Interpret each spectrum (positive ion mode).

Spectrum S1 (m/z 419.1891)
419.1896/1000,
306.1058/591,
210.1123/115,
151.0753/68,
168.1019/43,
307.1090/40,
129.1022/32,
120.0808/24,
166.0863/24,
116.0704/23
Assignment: C18H28N4NaO6+; most likely C18H28N4O6 as [M+Na]+. No structure assigned. (p = 0.94). Retention 2.3 min.
Peak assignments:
- 120.0808 = C8H10N+
- 129.1022 = C6H13N2O+
- 151.0753 = C9H11O2+
- 166.0863 = C9H12NO2+
- 168.1019 = C9H14NO2+
- 210.1123 = C11H16NO3+
- 306.1058 = C12H17N3NaO5+
- 419.1896 = precursor

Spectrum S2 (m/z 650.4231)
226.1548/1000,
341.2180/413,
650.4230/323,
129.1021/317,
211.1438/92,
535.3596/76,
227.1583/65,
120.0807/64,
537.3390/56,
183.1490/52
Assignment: C32H56N7O7+; most likely C32H55N7O7 as [M+H]+. No structure assigned. Class: Polypeptides. (p = 1.00). Retention 2.4 min.
Peak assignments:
- 120.0807 = C8H10N+
- 129.1021 = C6H13N2O+
- 183.1490 = C10H19N2O+
- 211.1438 = C11H19N2O2+
- 226.1548 = C11H20N3O2+
- 341.2180 = C16H29N4O4+
- 535.3596 = C27H47N6O5+
- 537.3390 = C26H45N6O6+
- 650.4230 = precursor

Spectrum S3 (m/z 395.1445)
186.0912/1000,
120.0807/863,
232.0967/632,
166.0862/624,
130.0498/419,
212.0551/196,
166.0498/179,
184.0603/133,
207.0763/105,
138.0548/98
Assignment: C18H23N2O8+; most likely C18H22N2O8 as [M+H]+. No structure assigned. Class: Carboxylic acids and derivatives. (p = 1.00). Retention 2.6 min.
Chance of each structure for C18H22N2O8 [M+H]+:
- O=C(O)CCC(=O)NC(CCC(=O)NC(Cc1ccccc1)C(=O)O)C(=O)O (in silico) 0.16
- not listed 0.84
Peak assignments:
- 120.0807 = C8H10N+
- 130.0498 = C5H8NO3+
- 138.0548 = C7H8NO2+
- 166.0498 = C8H8NO3+
- 166.0862 = C9H12NO2+
- 184.0603 = C8H10NO4+
- 186.0912 = C12H12NO+
- 207.0763 = C10H11N2O3+
- 212.0551 = C9H10NO5+
- 232.0967 = C13H14NO3+

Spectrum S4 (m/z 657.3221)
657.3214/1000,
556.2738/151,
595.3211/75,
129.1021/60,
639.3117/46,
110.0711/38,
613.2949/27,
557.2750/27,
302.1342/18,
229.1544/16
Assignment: C30H46N6NaO9+; most likely C30H46N6O9 as [M+Na]+. No structure assigned. (p = 0.95). Retention 2.6 min.
Peak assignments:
- 110.0711 = C5H8N3+
- 129.1021 = C6H13N2O+
- 229.1544 = C11H21N2O3+
- 302.1342 = C12H20N3O6+
- 595.3211 = C29H44N6NaO6+ (loss of CH2O3)
- 639.3117 = C30H44N6NaO8+ (loss of H2O)
- 657.3214 = precursor

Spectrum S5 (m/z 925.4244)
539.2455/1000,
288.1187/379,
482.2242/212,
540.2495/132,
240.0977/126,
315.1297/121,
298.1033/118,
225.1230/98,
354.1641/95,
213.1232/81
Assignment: Unassigned. Retention 2.7 min.

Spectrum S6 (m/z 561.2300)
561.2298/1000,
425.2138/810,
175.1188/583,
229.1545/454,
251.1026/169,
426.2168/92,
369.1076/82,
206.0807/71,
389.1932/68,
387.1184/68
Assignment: C25H33N6O9+; most likely C25H32N6O9 as [M+H]+. No structure assigned. Class: Carboxylic acids and derivatives. (p = 0.98). Retention 2.8 min.
Chance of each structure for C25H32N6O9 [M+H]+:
- N=C(N)NCCCC(NC(=O)C(CCCNC(=O)c1cccc(O)c1O)NC(=O)c1cccc(O)c1O)C(=O)O (in silico) 0.15
- not listed 0.85
Peak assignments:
- 175.1188 = C6H15N4O2+
- 206.0807 = C11H12NO3+
- 229.1545 = C11H21N2O3+
- 369.1076 = C19H17N2O6+
- 387.1184 = C19H19N2O7+
- 425.2138 = C18H29N6O6+
- 561.2298 = precursor

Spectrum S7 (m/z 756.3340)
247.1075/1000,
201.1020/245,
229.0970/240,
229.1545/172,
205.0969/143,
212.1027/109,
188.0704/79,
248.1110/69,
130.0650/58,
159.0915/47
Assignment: C30H54N5O15S+ fits the precursor and fragments; [M+H]+ of C30H53N5O15S. Structure not assigned. Retention 2.9 min.
Peak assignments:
- 130.0650 = C9H8N+
- 159.0915 = C10H11N2+
- 188.0704 = C11H10NO2+
- 201.1020 = C12H13N2O+
- 205.0969 = C11H13N2O2+
- 212.1027 = C9H14N3O3+
- 229.1545 = C11H21N2O3+
- 247.1075 = C13H15N2O3+

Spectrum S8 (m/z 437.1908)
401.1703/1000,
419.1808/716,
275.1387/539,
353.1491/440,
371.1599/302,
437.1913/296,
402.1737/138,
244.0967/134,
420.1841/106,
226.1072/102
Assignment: C21H29N2O8+; most likely C21H28N2O8 as [M+H]+. No structure assigned. (p = 0.90). Retention 2.9 min.
Peak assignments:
- 226.1072 = C11H16NO4+
- 244.0967 = C14H14NO3+
- 275.1387 = C15H19N2O3+
- 353.1491 = C20H21N2O4+ (loss of CH8O4)
- 371.1599 = C20H23N2O5+ (loss of CH6O3)
- 401.1703 = C21H25N2O6+ (loss of 2 H2O)
- 419.1808 = C21H27N2O7+ (loss of H2O)
- 437.1913 = precursor

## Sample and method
Sample origin: Streptomyces sp.
Mass spectrometer: Q Exactive
This injection: method: C18 reversed phase, positive mode DDA, Q Exactive; medium: ISP-2 agar; material: culture extract; extract: methanol; time: 14 days
Dataset: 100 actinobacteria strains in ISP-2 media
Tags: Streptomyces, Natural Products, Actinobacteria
